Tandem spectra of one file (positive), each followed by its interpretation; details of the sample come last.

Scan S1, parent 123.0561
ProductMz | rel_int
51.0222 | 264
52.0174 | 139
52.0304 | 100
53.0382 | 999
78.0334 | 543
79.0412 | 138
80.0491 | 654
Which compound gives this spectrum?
Nicotinamide, C6H6N2O, [M+H]+, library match (level 2). SMILES c1(C(=N)O)cccnc1. Elutes at 1.1 min.
Peaks:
  51.0222 C4H3+ (C2H4N2O lost)
  52.0174 C3H2N+ (C3H5NO lost)
  53.0382 C4H5+ (C2H2N2O lost)
  78.0334 C5H4N+ (CH3NO lost)
  80.0491 C5H6N+ (HNCO lost)

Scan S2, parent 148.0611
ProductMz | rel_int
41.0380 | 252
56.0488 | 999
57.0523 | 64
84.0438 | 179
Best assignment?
The ion is C5H10NO4+. Confidence 1.00. Elutes at 1.0 min.
Peaks:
  41.0380 C3H5+
  56.0488 C3H6N+ (C2H4O4 lost)
  84.0438 C4H6NO+ (CH2O2 + H2O lost)

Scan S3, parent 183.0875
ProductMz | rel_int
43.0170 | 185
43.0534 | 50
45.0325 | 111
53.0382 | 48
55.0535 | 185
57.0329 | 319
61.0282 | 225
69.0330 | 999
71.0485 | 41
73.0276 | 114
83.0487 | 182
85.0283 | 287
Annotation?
Formula C6H14O6, ion [M+H]+. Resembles Mannitol (OCC(O)C(O)C(O)C(O)CO) but not peak for peak; possibly an isomer. Elutes at 1.0 min.
Peaks:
  53.0382 C4H5+
  55.0535 C4H7+
  57.0329 C3H5O+
  61.0282 C2H5O2+
  69.0330 C4H5O+
  71.0485 C4H7O+
  73.0276 C3H5O2+
  83.0487 C5H7O+
  85.0283 C4H5O2+ (C2H10O4 lost)

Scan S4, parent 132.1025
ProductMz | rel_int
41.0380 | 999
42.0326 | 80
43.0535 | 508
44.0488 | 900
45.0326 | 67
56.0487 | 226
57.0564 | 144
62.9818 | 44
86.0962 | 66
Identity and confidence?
Likely formula C6H13NO2 ([M+H]+, ion C6H14NO2+). Confidence 0.99. Elutes at 1.2 min.
Chance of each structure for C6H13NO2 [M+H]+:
  Leucine, CC(C)CC(N)C(=O)O 0.40
  Isoleucine, CCC(C)C(N)C(=O)O 0.20
  none of these 0.40
Peaks:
  41.0380 C3H5+ (C3H9NO2 lost)
  42.0326 C2H4N+ (C4H10O2 lost)
  43.0535 C3H7+ (C3H7NO2 lost)
  44.0488 C2H6N+ (C4H8O2 lost)
  45.0326 C2H5O+ (C4H9NO lost)
  56.0487 C3H6N+ (C3H8O2 lost)
  86.0962 C5H12N+ (CH2O2 lost)

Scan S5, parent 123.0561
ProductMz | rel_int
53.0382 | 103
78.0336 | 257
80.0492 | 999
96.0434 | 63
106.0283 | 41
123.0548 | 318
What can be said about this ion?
Putatively Nicotinamide (C6H6N2O, [M+H]+): N=C(O)c1cccnc1. Elutes at 1.1 min.
Peaks:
  53.0382 C4H5+ (C2H2N2O lost)
  78.0336 C5H4N+ (CH3NO lost)
  80.0492 C5H6N+ (HNCO lost)
  96.0434 C5H6NO+ (HCN lost)
  106.0283 C6H4NO+ (NH3 lost)
  123.0548 C6H7N2O+ (precursor)

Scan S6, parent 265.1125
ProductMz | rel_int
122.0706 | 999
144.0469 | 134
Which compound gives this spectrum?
The ion is C12H17N4OS+. Confidence 1.00. Elutes at 1.0 min.
Peaks:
  122.0706 C6H8N3+
  144.0469 C6H10NOS+

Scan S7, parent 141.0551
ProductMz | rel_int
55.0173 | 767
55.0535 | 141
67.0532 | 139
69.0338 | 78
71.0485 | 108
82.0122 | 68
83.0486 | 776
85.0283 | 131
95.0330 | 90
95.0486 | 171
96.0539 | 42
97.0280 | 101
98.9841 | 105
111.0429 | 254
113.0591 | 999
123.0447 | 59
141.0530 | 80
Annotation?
The ion is C7H9O3+. Confidence 0.99. Elutes at 1.2 min.
Peaks:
  55.0173 C3H3O+ (C4H6O2 lost)
  55.0535 C4H7+ (C3H2O3 lost)
  67.0532 C5H7+ (C2H2O3 lost)
  69.0338 C4H5O+ (C3H4O2 lost)
  71.0485 C4H7O+ (C3H2O2 lost)
  83.0486 C5H7O+ (C2H2O2 lost)
  85.0283 C4H5O2+ (C3H4O lost)
  95.0486 C6H7O+ (CH2O2 lost)
  97.0280 C5H5O2+ (C2H4O lost)
  111.0429 C6H7O2+ (CH2O lost)
  113.0591 C6H9O2+ (CO lost)
  123.0447 C7H7O2+ (H2O lost)
  141.0530 C7H9O3+ (precursor)

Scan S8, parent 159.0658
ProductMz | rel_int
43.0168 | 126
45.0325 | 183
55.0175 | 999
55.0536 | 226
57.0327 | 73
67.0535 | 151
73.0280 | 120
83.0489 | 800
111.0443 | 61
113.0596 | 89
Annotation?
Likely formula C7H10O4 ([M+H]+, ion C7H11O4+). Confidence 0.83. Elutes at 1.2 min.
Peaks:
  43.0168 C2H3O+
  45.0325 C2H5O+
  55.0175 C3H3O+
  55.0536 C4H7+
  57.0327 C3H5O+
  67.0535 C5H7+ (C2H4O4 lost)
  73.0280 C3H5O2+ (C4H6O2 lost)
  83.0489 C5H7O+ (C2H4O3 lost)
  111.0443 C6H7O2+ (CH4O2 lost)
  113.0596 C6H9O2+ (CH2O2 lost)

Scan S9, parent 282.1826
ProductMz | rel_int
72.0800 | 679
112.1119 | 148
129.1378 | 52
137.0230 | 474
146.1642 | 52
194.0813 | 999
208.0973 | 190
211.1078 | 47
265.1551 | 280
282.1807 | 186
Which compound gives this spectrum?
Likely formula C14H23N3O3 ([M+H]+, ion C14H24N3O3+). Class: Benzene and substituted derivatives. Confidence 1.00. Elutes at 1.0 min.
Peaks:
  72.0800 C4H10N+
  112.1119 C7H14N+
  129.1378 C7H17N2+
  137.0230 C7H5O3+
  146.1642 C7H20N3+
  194.0813 C10H12NO3+ (C4H12N2 lost)
  208.0973 C11H14NO3+ (C3H10N2 lost)
  211.1078 C10H15N2O3+ (C4H9N lost)
  265.1551 C14H21N2O3+ (NH3 lost)
  282.1807 C14H24N3O3+ (precursor)

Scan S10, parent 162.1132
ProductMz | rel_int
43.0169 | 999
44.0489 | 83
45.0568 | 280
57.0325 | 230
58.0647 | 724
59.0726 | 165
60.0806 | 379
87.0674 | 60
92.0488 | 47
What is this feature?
The ion is C7H16NO3+. Confidence 1.00. Elutes at 1.0 min.
Peaks:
  43.0169 C2H3O+
  44.0489 C2H6N+
  57.0325 C3H5O+
  58.0647 C3H8N+
  60.0806 C3H10N+
  92.0488 C6H6N+ (CH10O3 lost)

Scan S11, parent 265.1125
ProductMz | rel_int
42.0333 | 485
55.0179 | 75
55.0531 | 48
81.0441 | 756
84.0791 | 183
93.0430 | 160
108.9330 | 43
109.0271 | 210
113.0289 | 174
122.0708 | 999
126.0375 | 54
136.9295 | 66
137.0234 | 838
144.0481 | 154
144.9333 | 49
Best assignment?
The ion is C12H17N4OS+. Class: Diazines. Confidence 1.00. Elutes at 1.0 min.
Peaks:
  42.0333 C2H4N+
  55.0179 C3H3O+
  55.0531 C4H7+
  81.0441 C4H5N2+
  109.0271 C4H3N3O+•
  122.0708 C6H8N3+
  126.0375 C6H8NS+
  144.0481 C6H10NOS+

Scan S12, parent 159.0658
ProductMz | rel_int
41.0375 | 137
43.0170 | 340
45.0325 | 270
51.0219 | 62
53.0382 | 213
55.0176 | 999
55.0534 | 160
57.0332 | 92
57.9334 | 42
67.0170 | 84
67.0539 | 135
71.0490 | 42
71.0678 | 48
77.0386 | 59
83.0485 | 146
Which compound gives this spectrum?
Likely formula C7H10O4 ([M+H]+, ion C7H11O4+). Confidence 0.86. Elutes at 1.2 min.
Peaks:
  41.0375 C3H5+
  43.0170 C2H3O+
  45.0325 C2H5O+
  51.0219 C4H3+
  53.0382 C4H5+
  55.0176 C3H3O+
  55.0534 C4H7+
  57.0332 C3H5O+
  67.0170 C4H3O+ (C3H8O3 lost)
  67.0539 C5H7+ (C2H4O4 lost)
  71.0490 C4H7O+ (C3H4O3 lost)
  77.0386 C6H5+ (CH6O4 lost)
  83.0485 C5H7O+ (C2H4O3 lost)

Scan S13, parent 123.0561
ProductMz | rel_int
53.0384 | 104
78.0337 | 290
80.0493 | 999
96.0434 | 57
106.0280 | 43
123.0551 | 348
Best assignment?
[M+H]+, C6H6N2O, N=C(O)c1cccnc1, Nicotinamide [level 2] Isomers are not excluded. Elutes at 1.2 min.
Peaks:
  53.0384 C4H5+ (C2H2N2O lost)
  78.0337 C5H4N+ (CH3NO lost)
  80.0493 C5H6N+ (HNCO lost)
  96.0434 C5H6NO+ (HCN lost)
  106.0280 C6H4NO+ (NH3 lost)
  123.0551 C6H7N2O+ (precursor)

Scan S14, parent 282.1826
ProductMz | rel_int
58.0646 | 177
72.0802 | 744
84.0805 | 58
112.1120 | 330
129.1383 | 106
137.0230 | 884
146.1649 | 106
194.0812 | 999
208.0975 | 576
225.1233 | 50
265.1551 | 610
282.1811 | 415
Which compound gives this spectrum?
Likely formula C14H23N3O3 ([M+H]+, ion C14H24N3O3+). Confidence 0.99. Elutes at 1.0 min.
Peaks:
  58.0646 C3H8N+
  72.0802 C4H10N+
  84.0805 C5H10N+
  112.1120 C7H14N+
  129.1383 C7H17N2+
  137.0230 C7H5O3+
  146.1649 C7H20N3+
  194.0812 C10H12NO3+ (C4H12N2 lost)
  208.0975 C11H14NO3+ (C3H10N2 lost)
  225.1233 C11H17N2O3+ (C3H7N lost)
  265.1551 C14H21N2O3+ (NH3 lost)
  282.1811 C14H24N3O3+ (precursor)

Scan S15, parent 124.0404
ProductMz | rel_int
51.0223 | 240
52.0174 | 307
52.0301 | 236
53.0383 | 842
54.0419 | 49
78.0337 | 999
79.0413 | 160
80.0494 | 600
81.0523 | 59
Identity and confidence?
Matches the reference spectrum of nicotinic acid. Formula C6H5NO2, ion [M+H]+, structure O=C(O)c1cccnc1. Elutes at 1.1 min.
Peaks:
  51.0223 C4H3+ (C2H3NO2 lost)
  52.0174 C3H2N+ (C3H4O2 lost)
  53.0383 C4H5+ (C2HNO2 lost)
  78.0337 C5H4N+ (CH2O2 lost)
  79.0413 C5H5N+•
  80.0494 C5H6N+ (CO2 lost)

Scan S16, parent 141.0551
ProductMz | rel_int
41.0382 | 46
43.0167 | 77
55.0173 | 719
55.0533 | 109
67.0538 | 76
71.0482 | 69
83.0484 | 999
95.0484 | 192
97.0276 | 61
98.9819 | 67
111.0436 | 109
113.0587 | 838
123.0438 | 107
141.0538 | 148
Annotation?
The ion is C7H9O3+. Confidence 0.99. Elutes at 1.1 min.
Peaks:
  41.0382 C3H5+
  43.0167 C2H3O+ (C5H6O2 lost)
  55.0173 C3H3O+ (C4H6O2 lost)
  55.0533 C4H7+ (C3H2O3 lost)
  67.0538 C5H7+ (C2H2O3 lost)
  71.0482 C4H7O+ (C3H2O2 lost)
  83.0484 C5H7O+ (C2H2O2 lost)
  95.0484 C6H7O+ (CH2O2 lost)
  97.0276 C5H5O2+ (C2H4O lost)
  111.0436 C6H7O2+ (CH2O lost)
  113.0587 C6H9O2+ (CO lost)
  123.0438 C7H7O2+ (H2O lost)
  141.0538 C7H9O3+ (precursor)

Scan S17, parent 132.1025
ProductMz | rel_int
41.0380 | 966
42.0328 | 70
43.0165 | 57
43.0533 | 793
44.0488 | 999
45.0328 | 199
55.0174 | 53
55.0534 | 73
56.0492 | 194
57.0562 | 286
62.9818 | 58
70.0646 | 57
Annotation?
Likely formula C6H13NO2 ([M+H]+, ion C6H14NO2+). Confidence 1.00. Elutes at 1.2 min.
Chance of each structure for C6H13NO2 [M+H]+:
  Leucine, CC(C)CC(N)C(=O)O 0.40
  Isoleucine, CCC(C)C(N)C(=O)O 0.20
  none of these 0.40
Peaks:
  41.0380 C3H5+ (C3H9NO2 lost)
  42.0328 C2H4N+ (C4H10O2 lost)
  43.0165 C2H3O+ (C4H11NO lost)
  43.0533 C3H7+ (C3H7NO2 lost)
  44.0488 C2H6N+ (C4H8O2 lost)
  45.0328 C2H5O+ (C4H9NO lost)
  55.0174 C3H3O+ (C3H11NO lost)
  55.0534 C4H7+ (C2H7NO2 lost)
  56.0492 C3H6N+ (C3H8O2 lost)
  70.0646 C4H8N+ (C2H6O2 lost)

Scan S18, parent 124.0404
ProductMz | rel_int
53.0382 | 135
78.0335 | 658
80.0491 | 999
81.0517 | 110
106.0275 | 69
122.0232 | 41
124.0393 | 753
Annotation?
Neutral formula C6H5NO2 ([M+H]+); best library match nicotinic acid, SMILES O=C(O)c1cccnc1. Elutes at 1.1 min.
Peaks:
  53.0382 C4H5+ (C2HNO2 lost)
  78.0335 C5H4N+ (CH2O2 lost)
  80.0491 C5H6N+ (CO2 lost)
  106.0275 C6H4NO+ (H2O lost)
  124.0393 C6H6NO2+ (precursor)

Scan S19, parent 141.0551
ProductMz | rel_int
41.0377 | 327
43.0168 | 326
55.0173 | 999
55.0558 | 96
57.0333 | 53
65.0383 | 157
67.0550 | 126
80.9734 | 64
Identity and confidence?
The ion is C7H9O3+. Confidence 1.00. Elutes at 1.2 min.
Peaks:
  41.0377 C3H5+
  43.0168 C2H3O+ (C5H6O2 lost)
  55.0173 C3H3O+ (C4H6O2 lost)
  57.0333 C3H5O+ (C4H4O2 lost)
  65.0383 C5H5+ (C2H4O3 lost)
  67.0550 C5H7+ (C2H2O3 lost)

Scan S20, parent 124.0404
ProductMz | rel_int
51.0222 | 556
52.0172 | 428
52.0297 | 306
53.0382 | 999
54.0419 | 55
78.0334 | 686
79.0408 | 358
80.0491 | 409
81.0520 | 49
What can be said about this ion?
nicotinic acid, C6H5NO2, [M+H]+, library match (level 2). SMILES c1ccc(C(=O)O)cn1. Elutes at 1.1 min.
Peaks:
  51.0222 C4H3+ (C2H3NO2 lost)
  52.0172 C3H2N+ (C3H4O2 lost)
  53.0382 C4H5+ (C2HNO2 lost)
  78.0334 C5H4N+ (CH2O2 lost)
  79.0408 C5H5N+•
  80.0491 C5H6N+ (CO2 lost)

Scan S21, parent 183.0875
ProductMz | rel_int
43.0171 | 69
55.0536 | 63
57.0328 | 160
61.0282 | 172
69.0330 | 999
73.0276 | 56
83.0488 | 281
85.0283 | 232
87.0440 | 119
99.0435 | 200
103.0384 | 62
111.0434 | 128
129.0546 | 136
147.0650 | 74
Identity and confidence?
Tentative: Mannitol (C6H14O6, [M+H]+), OCC(O)C(O)C(O)C(O)CO, or a close isomer. Elutes at 1.0 min.
Peaks:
  55.0536 C4H7+
  57.0328 C3H5O+
  61.0282 C2H5O2+
  69.0330 C4H5O+
  73.0276 C3H5O2+
  83.0488 C5H7O+
  85.0283 C4H5O2+ (C2H10O4 lost)
  87.0440 C4H7O2+ (C2H8O4 lost)
  99.0435 C5H7O2+ (CH8O4 lost)
  103.0384 C4H7O3+ (C2H8O3 lost)
  111.0434 C6H7O2+ (H8O4 lost)
  129.0546 C6H9O3+ (3 H2O lost)
  147.0650 C6H11O4+ (2 H2O lost)

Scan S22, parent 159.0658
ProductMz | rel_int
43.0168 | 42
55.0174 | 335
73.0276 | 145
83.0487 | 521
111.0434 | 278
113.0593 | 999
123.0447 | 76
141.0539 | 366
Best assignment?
The ion is C7H11O4+. Confidence 1.00. Elutes at 1.2 min.
Peaks:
  43.0168 C2H3O+
  55.0174 C3H3O+
  73.0276 C3H5O2+ (C4H6O2 lost)
  83.0487 C5H7O+ (C2H4O3 lost)
  111.0434 C6H7O2+ (CH4O2 lost)
  113.0593 C6H9O2+ (CH2O2 lost)
  123.0447 C7H7O2+ (2 H2O lost)
  141.0539 C7H9O3+ (H2O lost)

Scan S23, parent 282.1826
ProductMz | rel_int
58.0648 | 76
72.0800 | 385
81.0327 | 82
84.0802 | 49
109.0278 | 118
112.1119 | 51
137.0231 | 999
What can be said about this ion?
Likely formula C14H23N3O3 ([M+H]+, ion C14H24N3O3+). Confidence 0.99. Elutes at 1.0 min.
Chance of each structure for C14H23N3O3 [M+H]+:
  N-[3-(4-aminobutylamino)propyl]-2,3-dihydroxybenzamide, NCCCCNCCCNC(=O)c1cccc(O)c1O 0.09
  N-[3-(4-aminobutylamino)propyl]-3,4-dihydroxybenzamide, NCCCCNCCCNC(=O)c1ccc(O)c(O)c1 0.09
  NCCCCNCCCNC(=O)c1cc(O)ccc1O (in silico) 0.06
  NCCCNCCCCNC(=O)c1cc(O)ccc1O (in silico) 0.03
  none of these 0.73
Peaks:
  58.0648 C3H8N+
  72.0800 C4H10N+
  81.0327 C5H5O+
  84.0802 C5H10N+
  109.0278 C6H5O2+
  112.1119 C7H14N+
  137.0231 C7H5O3+

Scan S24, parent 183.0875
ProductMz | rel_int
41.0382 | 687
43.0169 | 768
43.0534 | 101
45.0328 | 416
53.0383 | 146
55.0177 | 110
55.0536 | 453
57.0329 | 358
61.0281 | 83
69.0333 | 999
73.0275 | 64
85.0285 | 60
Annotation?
Tentative: Mannitol (C6H14O6, [M+H]+), OCC(O)C(O)C(O)C(O)CO, or a close isomer. Elutes at 1.0 min.
Peaks:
  41.0382 C3H5+
  43.0169 C2H3O+
  43.0534 C3H7+
  45.0328 C2H5O+
  53.0383 C4H5+
  55.0177 C3H3O+
  55.0536 C4H7+
  57.0329 C3H5O+
  61.0281 C2H5O2+
  69.0333 C4H5O+
  73.0275 C3H5O2+
  85.0285 C4H5O2+ (C2H10O4 lost)

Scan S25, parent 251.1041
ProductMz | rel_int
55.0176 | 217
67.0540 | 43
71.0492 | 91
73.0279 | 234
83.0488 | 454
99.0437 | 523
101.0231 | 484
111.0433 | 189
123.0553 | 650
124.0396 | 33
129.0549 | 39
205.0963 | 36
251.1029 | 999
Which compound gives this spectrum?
Ion formula probably C12H15N2O4+. Confidence 0.79. Elutes at 1.1 min.
Chance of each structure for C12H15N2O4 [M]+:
  NC(=O)c1ccc[n+](CCC(=O)CCC(=O)O)c1 (in silico) 0.20
  none of these 0.80
Peaks:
  55.0176 C3H3O+
  67.0540 C5H7+
  71.0492 C4H7O+
  73.0279 C3H5O2+
  83.0488 C5H7O+
  99.0437 C5H7O2+
  101.0231 C4H5O3+
  111.0433 C6H7O2+
  123.0553 C6H7N2O+
  124.0396 C6H6NO2+
  129.0549 C6H9O3+
  205.0963 C11H13N2O2+ (CH2O2 lost)
  251.1029 C12H15N2O4+ (precursor)

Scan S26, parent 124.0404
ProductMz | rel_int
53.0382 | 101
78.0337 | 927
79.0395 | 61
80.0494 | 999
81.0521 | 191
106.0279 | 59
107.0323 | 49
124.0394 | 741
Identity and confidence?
[M+H]+ of nicotinic acid (C6H5NO2); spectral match. O=C(O)c1cccnc1 Ambiguous: Isonicotinic acid (O=C(O)c1ccncc1) fits too. Elutes at 1.2 min.
Peaks:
  53.0382 C4H5+ (C2HNO2 lost)
  78.0337 C5H4N+ (CH2O2 lost)
  80.0494 C5H6N+ (CO2 lost)
  106.0279 C6H4NO+ (H2O lost)
  124.0394 C6H6NO2+ (precursor)

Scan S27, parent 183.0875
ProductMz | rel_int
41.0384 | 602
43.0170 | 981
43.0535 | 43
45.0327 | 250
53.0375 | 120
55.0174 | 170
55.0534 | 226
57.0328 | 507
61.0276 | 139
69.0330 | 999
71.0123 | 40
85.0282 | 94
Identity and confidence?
[M+H]+ of C6H14O6. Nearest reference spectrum Mannitol, OCC(O)C(O)C(O)C(O)CO; the fit is partial, so an isomer is as likely. Elutes at 1.0 min.
Peaks:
  41.0384 C3H5+
  43.0170 C2H3O+
  43.0535 C3H7+
  45.0327 C2H5O+
  53.0375 C4H5+
  55.0174 C3H3O+
  55.0534 C4H7+
  57.0328 C3H5O+
  61.0276 C2H5O2+
  69.0330 C4H5O+
  85.0282 C4H5O2+ (C2H10O4 lost)

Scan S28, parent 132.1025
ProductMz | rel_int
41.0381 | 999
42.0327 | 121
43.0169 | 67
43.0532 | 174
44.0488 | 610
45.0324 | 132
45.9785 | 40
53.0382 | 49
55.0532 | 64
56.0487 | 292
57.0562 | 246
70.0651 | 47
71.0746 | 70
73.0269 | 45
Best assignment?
Likely formula C6H13NO2 ([M+H]+, ion C6H14NO2+). Confidence 0.99. Elutes at 1.1 min.
Chance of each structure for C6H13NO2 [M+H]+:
  Leucine, CC(C)CC(N)C(=O)O 0.40
  Isoleucine, CCC(C)C(N)C(=O)O 0.20
  none of these 0.40
Peaks:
  41.0381 C3H5+ (C3H9NO2 lost)
  42.0327 C2H4N+ (C4H10O2 lost)
  43.0169 C2H3O+ (C4H11NO lost)
  43.0532 C3H7+ (C3H7NO2 lost)
  44.0488 C2H6N+ (C4H8O2 lost)
  45.0324 C2H5O+ (C4H9NO lost)
  53.0382 C4H5+ (C2H9NO2 lost)
  55.0532 C4H7+ (C2H7NO2 lost)
  56.0487 C3H6N+ (C3H8O2 lost)
  70.0651 C4H8N+ (C2H6O2 lost)
  73.0269 C3H5O2+ (C3H9N lost)

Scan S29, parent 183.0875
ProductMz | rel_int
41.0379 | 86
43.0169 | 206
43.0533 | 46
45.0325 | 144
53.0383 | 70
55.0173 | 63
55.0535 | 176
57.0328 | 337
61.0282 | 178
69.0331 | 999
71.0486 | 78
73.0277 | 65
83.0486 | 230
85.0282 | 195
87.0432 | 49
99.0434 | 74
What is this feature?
Tentative: Mannitol (C6H14O6, [M+H]+), OC(CO)C(O)C(O)C(O)CO, or a close isomer. Elutes at 1.0 min.
Peaks:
  53.0383 C4H5+
  55.0173 C3H3O+
  55.0535 C4H7+
  57.0328 C3H5O+
  61.0282 C2H5O2+
  69.0331 C4H5O+
  71.0486 C4H7O+
  73.0277 C3H5O2+
  83.0486 C5H7O+
  85.0282 C4H5O2+ (C2H10O4 lost)
  87.0432 C4H7O2+ (C2H8O4 lost)
  99.0434 C5H7O2+ (CH8O4 lost)

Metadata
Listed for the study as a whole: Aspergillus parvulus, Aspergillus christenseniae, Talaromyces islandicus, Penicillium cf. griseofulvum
MS platform: 6545 Q-TOF LC/MS
Study: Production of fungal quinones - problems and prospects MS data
